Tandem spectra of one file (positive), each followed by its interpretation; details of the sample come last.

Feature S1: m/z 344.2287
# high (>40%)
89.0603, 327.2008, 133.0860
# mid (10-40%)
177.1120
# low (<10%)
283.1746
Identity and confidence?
[M+NH4]+ of C14H30O8: heptaethylene glycol, OCCOCCOCCOCCOCCOCCOCCO. Likely class: Organooxygen compounds. Estimated probability 0.95. Retention time: 68 s.
Peaks:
  89.0603: C4H9O2+
  133.0860: C6H13O3+
  177.1120: C8H17O4+
Structure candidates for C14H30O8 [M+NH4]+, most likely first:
  heptaethylene glycol, OCCOCCOCCOCCOCCOCCOCCO 0.95
  other 0.05

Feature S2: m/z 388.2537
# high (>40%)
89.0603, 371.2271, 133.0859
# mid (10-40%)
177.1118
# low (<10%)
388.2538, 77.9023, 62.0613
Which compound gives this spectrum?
[M+NH4]+ of C16H34O9: Octaethylene glycol, OCCOCCOCCOCCOCCOCCOCCOCCO. Estimated probability 0.92. Retention time: 76 s.
Peaks:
  89.0603: C4H9O2+
  133.0859: C6H13O3+
  177.1118: C8H17O4+
  388.2538: precursor
Structure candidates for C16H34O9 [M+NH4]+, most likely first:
  Octaethylene glycol, OCCOCCOCCOCCOCCOCCOCCOCCO 0.92
  other 0.08

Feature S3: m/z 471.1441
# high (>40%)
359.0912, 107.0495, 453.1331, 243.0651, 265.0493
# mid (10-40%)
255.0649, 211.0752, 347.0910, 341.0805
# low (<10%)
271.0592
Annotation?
Likely formula C28H22O7 ([M+H]+, ion C28H23O7+). Estimated probability 0.98. Retention time: 98 s.
Peaks:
  107.0495: C7H7O+
  211.0752: C14H11O2+
  243.0651: C14H11O4+
  359.0912: C22H15O5+
  453.1331: C28H21O6+ (loss of H2O)
Structure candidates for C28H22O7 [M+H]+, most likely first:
  Ampelopsin A, Oc1ccc(C2Oc3cc(O)cc4c3C2c2cc(O)cc(O)c2C(c2ccc(O)cc2)C4O)cc1 0.33
  Oc1ccc(C(O)C2c3cc(O)cc4c3C(c3cc(O)cc(O)c32)C(c2ccc(O)cc2)O4)cc1 0.04
  Oc1ccc(C2OC3c4cc(O)cc(O)c4C2c2cc(O)cc(O)c2C3c2ccc(O)cc2)cc1 0.03
  other 0.60

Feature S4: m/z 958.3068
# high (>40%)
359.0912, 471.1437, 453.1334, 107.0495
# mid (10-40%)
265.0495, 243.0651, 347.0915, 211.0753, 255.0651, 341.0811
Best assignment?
Likely formula C28H22O7 ([2M+NH4]+, ion C56H48NO14+). This ion alone may not settle the call. Estimated probability 0.91. Retention time: 99 s.
Peaks:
  107.0495: C7H7O+
  211.0753: C14H11O2+
  243.0651: C14H11O4+
  255.0651: C15H11O4+
  265.0495: C16H9O4+
  341.0811: C22H13O4+
  347.0915: C21H15O5+
  359.0912: C22H15O5+
  453.1334: C28H21O6+
  471.1437: C28H23O7+

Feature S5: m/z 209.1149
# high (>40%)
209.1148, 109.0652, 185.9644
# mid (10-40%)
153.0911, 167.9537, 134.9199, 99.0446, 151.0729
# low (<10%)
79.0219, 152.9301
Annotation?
Likely formula C10H18O3 ([M+Na]+, ion C10H18NaO3+). Estimated probability 0.91. Retention time: 100 s.
Peaks:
  99.0446: C5H7O2+
  109.0652: C7H9O+
  151.0729: C7H12NaO2+ (loss of C3H6O)
  153.0911: C9H13O2+ (loss of CH5NaO)
  209.1148: precursor

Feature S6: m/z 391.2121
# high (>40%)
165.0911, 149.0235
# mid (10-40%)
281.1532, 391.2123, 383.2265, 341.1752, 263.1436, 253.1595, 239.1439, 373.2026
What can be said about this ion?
Likely formula C22H30O6 ([M+H]+, ion C22H31O6+). Estimated probability 0.93. Retention time: 109 s.
Peaks:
  149.0235: C8H5O3+
  165.0911: C10H13O2+
  239.1439: C17H19O+
  253.1595: C18H21O+
  263.1436: C19H19O+
  341.1752: C21H25O4+ (loss of CH6O2)
  373.2026: C22H29O5+ (loss of H2O)
  391.2123: precursor
Structure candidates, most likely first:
  Neoquassin, COC1=CC(C)C2CC3OC(O)CC4C(C)=C(OC)C(=O)C(C2(C)C1=O)C34C as [M+H]+ 0.25
  Nigakilactone F, COC1=CC(C)C2CC3OC(=O)CC4C(C)(O)C(OC)C(O)C(C2(C)C1=O)C34C as [M+H-H2O]+ 0.11
  other 0.64

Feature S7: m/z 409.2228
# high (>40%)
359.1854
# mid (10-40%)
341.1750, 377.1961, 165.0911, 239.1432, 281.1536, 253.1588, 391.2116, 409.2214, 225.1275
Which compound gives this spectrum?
Likely formula C22H32O7 ([M+H]+, ion C22H33O7+). Likely class: Prenol lipids. Estimated probability 0.94. Retention time: 125 s.
Peaks:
  165.0911: C10H13O2+
  281.1536: C19H21O2+
  341.1750: C21H25O4+ (loss of CH8O3)
  359.1854: C21H27O5+ (loss of CH6O2)
  377.1961: C21H29O6+ (loss of CH4O)
  391.2116: C22H31O6+ (loss of H2O)
  409.2214: precursor
Structure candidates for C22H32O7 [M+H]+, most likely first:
  COC1=CC(C)C2CC3OC(=O)CC4(O)C(C)C(OC)C(O)C(C2(C)C1=O)C34C 0.08
  Nigakilactone F, COC1=CC(C)C2CC3OC(=O)CC4C(C)(O)C(OC)C(O)C(C2(C)C1=O)C34C 0.06
  other 0.86

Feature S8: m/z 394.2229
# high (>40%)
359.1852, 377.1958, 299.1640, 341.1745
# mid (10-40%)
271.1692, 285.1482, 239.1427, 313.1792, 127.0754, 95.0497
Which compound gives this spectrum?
Likely formula C21H28O6 ([M+NH4]+, ion C21H32NO6+). Estimated probability 0.98. Retention time: 132 s.
Peaks:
  95.0497: C6H7O+
  127.0754: C7H11O2+
  271.1692: C18H23O2+
  299.1640: C19H23O3+ (loss of C2H9NO3)
  359.1852: C21H27O5+ (loss of H2O + NH3)
  377.1958: C21H29O6+ (loss of NH3)

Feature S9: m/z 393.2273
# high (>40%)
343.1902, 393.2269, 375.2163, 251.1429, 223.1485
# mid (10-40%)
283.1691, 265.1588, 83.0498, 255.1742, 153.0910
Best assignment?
Likely formula C22H32O6 ([M+H]+, ion C22H33O6+). Estimated probability 0.92. Retention time: 143 s.
Peaks:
  83.0498: C5H7O+
  153.0910: C9H13O2+
  255.1742: C18H23O+
  265.1588: C19H21O+
  343.1902: C21H27O4+ (loss of CH6O2)
  393.2269: precursor
Structure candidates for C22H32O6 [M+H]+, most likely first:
  Nigakilactone B, COC1=CC(C)C2CC3OC(=O)CC4C(C)C(OC)C(O)C(C2(C)C1=O)C34C 0.23
  COC1=CC(C)C2CC3OC(O)CC4C(C)C5OCOC5C(C2(C)C1=O)C34C 0.03
  other 0.74

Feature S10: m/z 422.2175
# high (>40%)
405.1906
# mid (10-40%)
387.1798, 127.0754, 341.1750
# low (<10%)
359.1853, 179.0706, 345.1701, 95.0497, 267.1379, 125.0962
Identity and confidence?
Likely formula C22H28O7 ([M+NH4]+, ion C22H32NO7+). Likely class: Prenol lipids. Estimated probability 1.00. Retention time: 143 s.
Peaks:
  95.0497: C6H7O+
  125.0962: C8H13O+
  127.0754: C7H11O2+
  179.0706: C10H11O3+
  341.1750: C21H25O4+ (loss of CH7NO3)
  345.1701: C20H25O5+ (loss of C2H7NO2)
  359.1853: C21H27O5+ (loss of CH5NO2)
  405.1906: C22H29O7+ (loss of NH3)

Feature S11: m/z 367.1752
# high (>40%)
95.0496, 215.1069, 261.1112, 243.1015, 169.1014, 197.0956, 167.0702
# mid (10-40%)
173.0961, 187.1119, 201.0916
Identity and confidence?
Likely formula C19H26O7 ([M+H]+, ion C19H27O7+). Likely class: Prenol lipids. Estimated probability 0.96. Retention time: 148 s.
Peaks:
  95.0496: C6H7O+
  167.0702: C9H11O3+
  169.1014: C13H13+
  173.0961: C12H13O+
  187.1119: C13H15O+
  201.0916: C13H13O2+
  215.1069: C14H15O2+

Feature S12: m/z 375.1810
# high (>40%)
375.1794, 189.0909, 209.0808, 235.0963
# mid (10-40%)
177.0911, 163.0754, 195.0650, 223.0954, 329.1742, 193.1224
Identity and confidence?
Likely formula C21H26O6 ([M+H]+, ion C21H27O6+). Likely class: Prenol lipids. Estimated probability 0.93. Retention time: 153 s.
Peaks:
  163.0754: C10H11O2+
  177.0911: C11H13O2+
  189.0909: C12H13O2+
  193.1224: C12H17O2+
  195.0650: C10H11O4+
  209.0808: C11H13O4+
  235.0963: C13H15O4+
  375.1794: precursor
Structure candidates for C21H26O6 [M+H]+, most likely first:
  COC1=CC(C)C2CC3OC(=O)C4C(C)=C(OC)C(=O)C(C2(C)C1=O)C34C 0.11
  2-Desmethylquassin, COC1=C(C)C2CC(=O)OC3CC4C(C)C=C(O)C(=O)C4(C)C(C1=O)C32C 0.09
  COC1=CC(C)C2CC3OC(=O)CC4C(C)=C(OC)C(=O)C(C34)C2(C)C1=O 0.04
  COC1=CC(C)C2CC3OC(=O)CC4C(C)=C(O)C(=O)C(C2(C)C1=O)C34C 0.04
  other 0.72

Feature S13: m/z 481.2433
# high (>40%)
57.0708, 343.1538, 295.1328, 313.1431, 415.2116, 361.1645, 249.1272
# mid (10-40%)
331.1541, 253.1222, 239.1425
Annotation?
Ion formula C25H37O9+; adduct and structure open. This ion alone may not settle the call. Estimated probability 0.91. Retention time: 160 s.
Peaks:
  57.0708: C4H9+
  253.1222: C17H17O2+
  331.1541: C19H23O5+
  361.1645: C20H25O6+
  415.2116: C24H31O6+ (loss of CH6O3)

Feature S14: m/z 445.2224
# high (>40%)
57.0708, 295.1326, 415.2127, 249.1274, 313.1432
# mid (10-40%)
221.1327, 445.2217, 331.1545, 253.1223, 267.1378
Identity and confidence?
Ion formula C25H33O7+; adduct and structure open. Likely class: Prenol lipids. Estimated probability 0.94. Retention time: 160 s.
Peaks:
  57.0708: C4H9+
  221.1327: C17H17+
  249.1274: C18H17O+
  253.1223: C17H17O2+
  331.1545: C19H23O5+
  415.2127: C24H31O6+ (loss of CH2O)
  445.2217: precursor
Structure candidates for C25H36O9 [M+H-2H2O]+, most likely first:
  CCC(C)C(=O)OC1C(=O)OC2CC3C(C)=CC(O)C(O)C3(C)C3C(O)C(O)C4(C)OCC23C14 0.08
  CC1=CC(O)C(O)C2(C)C1CC1OC(=O)C(OC(=O)CC(C)C)C3C(C)C(O)C4(O)COC13C42 0.04
  CCC(C)C(=O)OC1C(=O)OC2CC3C(C)=CC(O)C(O)C3(C)C3C2C12COC3(O)C(O)C2C 0.03
  Excelsin, CCC(C)C(=O)OC1C(=O)OC2CC3C(C)=CC(O)C(O)C3(C)C3C4(O)OCC23C1C(C)C4O 0.03
  other 0.82

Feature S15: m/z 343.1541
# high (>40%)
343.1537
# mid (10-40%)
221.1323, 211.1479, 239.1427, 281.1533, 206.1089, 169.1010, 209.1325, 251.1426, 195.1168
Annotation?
Ion formula C20H23O5+; adduct and structure open. Estimated probability 0.99. Retention time: 160 s.
Peaks:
  169.1010: C13H13+
  195.1168: C15H15+
  206.1089: C16H14+•
  209.1325: C16H17+
  211.1479: C16H19+
  221.1323: C17H17+
  343.1537: precursor

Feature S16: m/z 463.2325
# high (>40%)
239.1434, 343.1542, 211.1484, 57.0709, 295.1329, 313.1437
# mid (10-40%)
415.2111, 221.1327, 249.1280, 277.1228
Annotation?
Ion formula C25H35O8+; adduct and structure open. Likely class: Prenol lipids. Estimated probability 1.00. Retention time: 162 s.
Peaks:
  57.0709: C4H9+
  211.1484: C16H19+
  221.1327: C17H17+
  239.1434: C17H19O+
  249.1280: C18H17O+
  313.1437: C19H21O4+
  343.1542: C20H23O5+

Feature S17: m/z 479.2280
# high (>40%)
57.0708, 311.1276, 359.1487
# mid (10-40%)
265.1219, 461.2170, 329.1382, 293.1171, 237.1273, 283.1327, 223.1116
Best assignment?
Likely formula C25H34O9 ([M+H]+, ion C25H35O9+). Likely class: Prenol lipids. Estimated probability 0.93. Retention time: 163 s.
Peaks:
  57.0708: C4H9+
  223.1116: C16H15O+
  237.1273: C17H17O+
  283.1327: C18H19O3+
  329.1382: C19H21O5+
  359.1487: C20H23O6+
  461.2170: C25H33O8+ (loss of H2O)
Structure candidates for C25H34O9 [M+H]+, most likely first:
  Simalikalactone D, CCC(C)C(=O)OC1C(=O)OC2CC3C(C)=CC(=O)C(O)C3(C)C3C(O)C(O)C4(C)OCC23C14 0.38
  Ailanthinone, CCC(C)C(=O)OC1C(=O)OC2CC3C(C)=CC(=O)C(O)C3(C)C3C4(O)OCC23C1C(C)C4O 0.15
  Castelanone, CC1=CC(=O)C(O)C2(C)C1CC1OC(=O)C(OC(=O)CC(C)C)C3C(C)C(O)C4(O)OCC13C42 0.09
  other 0.38

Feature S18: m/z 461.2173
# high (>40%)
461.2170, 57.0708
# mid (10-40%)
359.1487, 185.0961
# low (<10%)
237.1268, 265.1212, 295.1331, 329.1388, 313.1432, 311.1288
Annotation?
Likely formula C25H32O8 ([M+H]+, ion C25H33O8+). Likely class: Prenol lipids. Estimated probability 0.90. Retention time: 164 s.
Peaks:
  57.0708: C4H9+
  185.0961: C13H13O+
  295.1331: C19H19O3+
  311.1288: C19H19O4+
  329.1388: C19H21O5+
  461.2170: precursor

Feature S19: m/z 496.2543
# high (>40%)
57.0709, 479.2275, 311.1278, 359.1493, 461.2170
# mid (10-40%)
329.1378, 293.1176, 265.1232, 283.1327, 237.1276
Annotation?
Likely formula C25H34O9 ([M+NH4]+, ion C25H38NO9+). Likely class: Prenol lipids. Estimated probability 0.95. Retention time: 164 s.
Peaks:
  57.0709: C4H9+
  237.1276: C17H17O+
  265.1232: C18H17O2+
  461.2170: C25H33O8+ (loss of H2O + NH3)
  479.2275: C25H35O9+ (loss of NH3)
Structure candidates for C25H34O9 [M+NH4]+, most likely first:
  Simalikalactone D, CCC(C)C(=O)OC1C(=O)OC2CC3C(C)=CC(=O)C(O)C3(C)C3C(O)C(O)C4(C)OCC23C14 0.46
  Castelanone, CC1=CC(=O)C(O)C2(C)C1CC1OC(=O)C(OC(=O)CC(C)C)C3C(C)C(O)C4(O)OCC13C42 0.09
  Ailanthinone, CCC(C)C(=O)OC1C(=O)OC2CC3C(C)=CC(=O)C(O)C3(C)C3C4(O)OCC23C1C(C)C4O 0.06
  CCC(C)C(=O)OC1C(=O)OC2CC3C(C)CC(=O)C(=O)C3(C)C3C4(O)OCC23C1C(C)C4O 0.05
  cedronolactone A, CC1=CC(=O)C(O)C2(C)C1CC1OC(=O)C(OC(=O)CC(C)C)C3C4(C)OCC13C2C(O)C4O 0.04
  other 0.30

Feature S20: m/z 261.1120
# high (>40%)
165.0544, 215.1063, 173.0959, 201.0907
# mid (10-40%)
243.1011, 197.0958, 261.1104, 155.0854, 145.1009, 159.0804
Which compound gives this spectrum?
Ion formula C15H17O4+; adduct and structure open. May be an in-source fragment. Estimated probability 1.00. Retention time: 165 s.
Peaks:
  145.1009: C11H13+
  155.0854: C12H11+
  159.0804: C11H11O+
  165.0544: C9H9O3+ (loss of C6H8O)
  173.0959: C12H13O+ (loss of C3H4O3)
  197.0958: C14H13O+ (loss of CH2O2 + H2O)
  201.0907: C13H13O2+ (loss of C2H4O2)
  261.1104: precursor

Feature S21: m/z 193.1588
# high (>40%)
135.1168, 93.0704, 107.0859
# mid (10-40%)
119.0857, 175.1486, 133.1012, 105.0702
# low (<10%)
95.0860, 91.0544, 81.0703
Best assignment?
Likely formula C13H20O ([M+H]+, ion C13H21O+). Estimated probability 0.77. Retention time: 177 s.
Peaks:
  81.0703: C6H9+
  91.0544: C7H7+
  93.0704: C7H9+
  95.0860: C7H11+ (loss of C6H10O)
  105.0702: C8H9+ (loss of C5H12O)
  107.0859: C8H11+ (loss of C5H10O)
  119.0857: C9H11+ (loss of C4H10O)
  133.1012: C10H13+ (loss of C3H8O)
  135.1168: C10H15+ (loss of C3H6O)
  175.1486: C13H19+ (loss of H2O)
Structure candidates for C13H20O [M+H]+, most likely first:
  Ionone, CC(=O)C=CC1C(C)=CCCC1(C)C 0.09
  1-(3-methyl-6-prop-1-en-2-ylcyclohex-2-en-1-yl)propan-2-one, C=C(C)C1CCC(C)=CC1CC(C)=O 0.05
  pseudoionone, CC(=O)C=CC=C(C)CCC=C(C)C 0.04
  other 0.82

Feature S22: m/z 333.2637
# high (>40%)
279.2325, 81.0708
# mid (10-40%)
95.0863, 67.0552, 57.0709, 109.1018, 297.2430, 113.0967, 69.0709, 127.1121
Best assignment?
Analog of FA 18:1;O2; mass difference +18.0106, +H2O. Ion formula C18H37O5+. Reads as water added: a hydrated form, or a less dehydrated ion of the same compound. Treat the relationship as a lead only. Retention time: 210 s.
Peaks:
  57.0709: C4H9+
  67.0552: C5H7+
  69.0709: C5H9+
  81.0708: C6H9+
  95.0863: C7H11+
  109.1018: C8H13+
  113.0967: C7H13O+
  127.1121: C8H15O+
  279.2325: C18H31O2+ (loss of 3 H2O)
  297.2430: C18H33O3+ (loss of 2 H2O)

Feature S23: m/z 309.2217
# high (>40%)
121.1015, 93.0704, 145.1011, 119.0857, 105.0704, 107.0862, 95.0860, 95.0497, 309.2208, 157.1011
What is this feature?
Ion formula C22H29O+; adduct and structure open. Estimated probability 0.97. Retention time: 281 s.
Peaks:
  93.0704: C7H9+
  95.0497: C6H7O+
  95.0860: C7H11+
  105.0704: C8H9+
  107.0862: C8H11+
  119.0857: C9H11+
  121.1015: C9H13+
  145.1011: C11H13+
  157.1011: C12H13+
  309.2208: precursor
Structure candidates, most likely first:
  CC(C=CC=C(C)C=CC1C(C)=CC(O)CC1(C)C)=CC=CC=O as [M+H-H2O]+ 0.19
  CC(C=CC=C(C)C=CC=CC1=C(C)C=CCC1(C)C)=CC=O as [M+H]+ 0.11
  2,6,11,15-tetramethyloctadeca-2,4,6,8,10,12,14,16-octaenal, CC=CC(C)=CC=CC(C)=CC=CC=C(C)C=CC=C(C)C=O as [M+H]+ 0.04
  other 0.66

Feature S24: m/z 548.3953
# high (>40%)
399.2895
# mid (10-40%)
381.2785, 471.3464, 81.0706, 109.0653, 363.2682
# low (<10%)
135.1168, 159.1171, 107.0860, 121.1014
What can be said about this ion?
Likely formula C32H50O6 ([M+NH4]+, ion C32H54NO6+). Estimated probability 0.98. Retention time: 308 s.
Peaks:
  81.0706: C6H9+
  107.0860: C8H11+
  109.0653: C7H9O+
  121.1014: C9H13+
  135.1168: C10H15+
  159.1171: C12H15+
  399.2895: C26H39O3+

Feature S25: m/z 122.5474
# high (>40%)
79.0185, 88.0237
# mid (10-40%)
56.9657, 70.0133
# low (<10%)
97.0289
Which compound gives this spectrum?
Unassigned. Retention time: 315 s.

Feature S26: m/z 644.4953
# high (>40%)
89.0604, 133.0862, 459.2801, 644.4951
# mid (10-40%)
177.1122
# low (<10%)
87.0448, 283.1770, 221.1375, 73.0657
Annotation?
Likely formula C32H66O11 ([M+NH4]+, ion C32H70NO11+). Likely class: Organooxygen compounds. Estimated probability 0.90. Retention time: 325 s.
Peaks:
  87.0448: C4H7O2+
  89.0604: C4H9O2+
  133.0862: C6H13O3+
  177.1122: C8H17O4+
  459.2801: C20H43O11+
  644.4951: precursor
Structure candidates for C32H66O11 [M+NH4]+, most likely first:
  CCCCCCCCCCCCOCCOCCOCCOCCOCCOCCOCCOCCOCCOCCO 0.37
  CC(C)CC(C)CC(CC(C)C)OCCOCCOCCOCCOCCOCCOCCOCCOCCOCCO 0.06
  CCCCCCCCCCC(C)OCCOCCOCCOCCOCCOCCOCCOCCOCCOCCO (in silico) 0.04
  other 0.53

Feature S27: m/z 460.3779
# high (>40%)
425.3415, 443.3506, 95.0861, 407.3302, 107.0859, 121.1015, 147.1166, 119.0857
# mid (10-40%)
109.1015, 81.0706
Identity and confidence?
Likely formula C29H46O3 ([M+NH4]+, ion C29H50NO3+). Estimated probability 0.98. Retention time: 331 s.
Peaks:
  81.0706: C6H9+
  95.0861: C7H11+
  107.0859: C8H11+
  109.1015: C8H13+
  119.0857: C9H11+
  121.1015: C9H13+
  147.1166: C11H15+
  425.3415: C29H45O2+ (loss of H2O + NH3)

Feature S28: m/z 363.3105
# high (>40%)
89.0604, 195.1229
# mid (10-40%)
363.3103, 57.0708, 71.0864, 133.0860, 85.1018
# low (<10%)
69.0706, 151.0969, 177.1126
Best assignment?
[M+H]+, C20H42O5, CCCCCCCCCCCCOCCOCCOCCOCCO, 3,6,9,12-Tetraoxatetracosan-1-ol [level 2] Branching and double-bond position are not determined by this spectrum. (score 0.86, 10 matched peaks). Retention time: 333 s.
Peaks:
  57.0708: C4H9+
  69.0706: C5H9+
  71.0864: C5H11+
  85.1018: C6H13+
  151.0969: C6H15O4+
  195.1229: C8H19O5+
  363.3103: precursor

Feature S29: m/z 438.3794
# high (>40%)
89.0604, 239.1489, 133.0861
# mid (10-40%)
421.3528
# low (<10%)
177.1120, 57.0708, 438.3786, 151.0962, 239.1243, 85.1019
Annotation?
Likely formula C23H48O6 ([M+NH4]+, ion C23H52NO6+). Likely class: Organooxygen compounds. Estimated probability 0.94. Retention time: 352 s.
Peaks:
  57.0708: C4H9+
  239.1489: C10H23O6+
  421.3528: C23H49O6+ (loss of NH3)
  438.3786: precursor
Structure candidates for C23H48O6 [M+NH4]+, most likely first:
  2-[2-[2-[2-(2-tridecoxyethoxy)ethoxy]ethoxy]ethoxy]ethanol, CCCCCCCCCCCCCOCCOCCOCCOCCOCCO 0.22
  CCCCCCCCCCCC(C)OCCOCCOCCOCCOCCO (in silico) 0.05
  other 0.73

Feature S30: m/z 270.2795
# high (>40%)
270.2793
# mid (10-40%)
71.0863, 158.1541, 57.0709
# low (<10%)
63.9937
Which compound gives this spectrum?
Likely formula C17H35NO ([M+H]+, ion C17H36NO+). Estimated probability 0.97. Retention time: 359 s.
Peaks:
  57.0709: C4H9+
  71.0863: C5H11+
  158.1541: C9H20NO+
  270.2793: precursor
Structure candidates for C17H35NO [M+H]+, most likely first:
  N,N-bis(2-ethylhexyl)formamide, CCCCC(CC)CN(C=O)CC(CC)CCCC 0.28
  N,N-dioctylformamide, CCCCCCCCN(C=O)CCCCCCCC 0.06
  N-octylnonanamide, CCCCCCCCNC(=O)CCCCCCCC 0.04
  other 0.62

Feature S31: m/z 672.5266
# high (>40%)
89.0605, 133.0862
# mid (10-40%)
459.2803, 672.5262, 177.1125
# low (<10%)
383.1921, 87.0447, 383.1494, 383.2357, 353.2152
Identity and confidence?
Likely formula C34H70O11 ([M+NH4]+, ion C34H74NO11+). Likely class: Organooxygen compounds. Estimated probability 0.91. Retention time: 362 s.
Peaks:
  87.0447: C4H7O2+
  89.0605: C4H9O2+
  133.0862: C6H13O3+
  177.1125: C8H17O4+
  459.2803: C20H43O11+
  672.5262: precursor
Structure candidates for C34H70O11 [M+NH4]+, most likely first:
  CCCCCCCCCCCCCCOCCOCCOCCOCCOCCOCCOCCOCCOCCOCCO 0.28
  CCCCCCCCCCCCC(C)OCCOCCOCCOCCOCCOCCOCCOCCOCCOCCO (in silico) 0.05
  other 0.67

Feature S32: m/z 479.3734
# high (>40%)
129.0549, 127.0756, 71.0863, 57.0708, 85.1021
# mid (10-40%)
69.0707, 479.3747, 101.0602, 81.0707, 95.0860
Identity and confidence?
Tentative composition C29H51O5+. This ion alone may not settle the call. Estimated probability 0.78. Retention time: 431 s.
Peaks:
  57.0708: C4H9+
  69.0707: C5H9+
  71.0863: C5H11+
  81.0707: C6H9+
  85.1021: C6H13+
  95.0860: C7H11+
  101.0602: C5H9O2+
  127.0756: C7H11O2+
  129.0549: C6H9O3+
  479.3747: precursor

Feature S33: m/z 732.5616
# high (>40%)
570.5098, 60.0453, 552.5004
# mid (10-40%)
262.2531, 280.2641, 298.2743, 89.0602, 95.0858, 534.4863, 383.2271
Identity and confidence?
Likely formula C40H77NO10 ([M+H]+, ion C40H78NO10+). Likely class: Sphingolipids. Estimated probability 0.94. Retention time: 435 s.
Peaks:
  60.0453: C2H6NO+
  95.0858: C7H11+
  262.2531: C18H32N+
  280.2641: C18H34NO+
  298.2743: C18H36NO2+
  552.5004: C34H66NO4+
  570.5098: C34H68NO5+

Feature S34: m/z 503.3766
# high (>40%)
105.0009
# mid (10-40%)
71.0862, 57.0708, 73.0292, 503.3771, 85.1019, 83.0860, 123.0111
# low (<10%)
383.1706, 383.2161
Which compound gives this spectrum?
Likely formula C28H54O5S ([M+H]+, ion C28H55O5S+). Estimated probability 0.81. Retention time: 438 s.
Peaks:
  57.0708: C4H9+
  71.0862: C5H11+
  73.0292: C3H5O2+
  83.0860: C6H11+
  85.1019: C6H13+
  105.0009: C3H5O2S+
  123.0111: C3H7O3S+
  503.3771: precursor

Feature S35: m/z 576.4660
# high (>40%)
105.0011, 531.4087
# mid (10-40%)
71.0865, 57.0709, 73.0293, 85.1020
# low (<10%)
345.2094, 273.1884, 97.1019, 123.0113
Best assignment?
Likely formula C32H62O5S ([M+NH4]+, ion C32H66NO5S+). Likely class: Carboxylic acids and derivatives. Estimated probability 0.91. Retention time: 456 s.
Peaks:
  57.0709: C4H9+
  71.0865: C5H11+
  73.0293: C3H5O2+
  85.1020: C6H13+
  97.1019: C7H13+
  105.0011: C3H5O2S+
  123.0113: C3H7O3S+
  273.1884: C15H29O2S+
  531.4087: C30H59O5S+ (loss of C2H7N)
Structure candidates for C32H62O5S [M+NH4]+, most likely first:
  CCCCCCCCCCCCCCOC(=O)CCS(=O)CCC(=O)OCCCCCCCCCCCC (in silico) 0.20
  other 0.80

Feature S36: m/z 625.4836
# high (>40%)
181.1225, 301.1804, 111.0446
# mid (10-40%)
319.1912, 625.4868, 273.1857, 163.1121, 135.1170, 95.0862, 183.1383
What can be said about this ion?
Tentative composition C40H65O5+. Estimated probability 0.78. Retention time: 457 s.
Peaks:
  95.0862: C7H11+
  111.0446: C6H7O2+
  135.1170: C10H15+
  163.1121: C11H15O+
  181.1225: C11H17O2+
  183.1383: C11H19O2+
  273.1857: C18H25O2+
  301.1804: C19H25O3+
  319.1912: C19H27O4+
  625.4868: precursor

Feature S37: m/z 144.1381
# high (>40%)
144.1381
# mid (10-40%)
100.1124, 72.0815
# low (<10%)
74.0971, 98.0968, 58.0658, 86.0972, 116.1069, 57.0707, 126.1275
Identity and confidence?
Likely formula C8H17NO ([M+H]+, ion C8H18NO+). Estimated probability 0.92. Retention time: 506 s.
Peaks:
  57.0707: C4H9+ (loss of C4H9NO)
  58.0658: C3H8N+ (loss of C5H10O)
  72.0815: C4H10N+ (loss of C4H8O)
  74.0971: C4H12N+ (loss of C4H6O)
  86.0972: C5H12N+ (loss of C3H6O)
  98.0968: C6H12N+ (loss of C2H6O)
  100.1124: C6H14N+ (loss of C2H4O)
  116.1069: C6H14NO+ (loss of C2H4)
  126.1275: C8H16N+ (loss of H2O)
  144.1381: precursor
Structure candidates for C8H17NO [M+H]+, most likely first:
  3-(diethylamino)butan-2-one, CCN(CC)C(C)C(C)=O 0.26
  other 0.74

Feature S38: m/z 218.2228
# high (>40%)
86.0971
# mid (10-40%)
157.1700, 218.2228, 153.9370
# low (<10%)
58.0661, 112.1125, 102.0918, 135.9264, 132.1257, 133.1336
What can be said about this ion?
Likely formula C11H27N3O ([M+H]+, ion C11H28N3O+). Likely class: Organonitrogen compounds. Estimated probability 0.90. Retention time: 512 s.
Peaks:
  58.0661: C3H8N+
  86.0971: C5H12N+
  102.0918: C5H12NO+
  112.1125: C7H14N+
  133.1336: C6H17N2O+ (loss of C5H11N)
  157.1700: C9H21N2+ (loss of C2H7NO)
  218.2228: precursor

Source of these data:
Source: Quassia africana
Instrument: Q Exactive
Preparation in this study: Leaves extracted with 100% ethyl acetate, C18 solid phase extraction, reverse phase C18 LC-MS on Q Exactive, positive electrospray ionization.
Extract: ethyl acetate (100%)
Method: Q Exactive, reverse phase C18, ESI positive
Material: leaves
Dataset: sdiv ecometabolomics toydataset
Keywords: ecometabolomics
MassIVE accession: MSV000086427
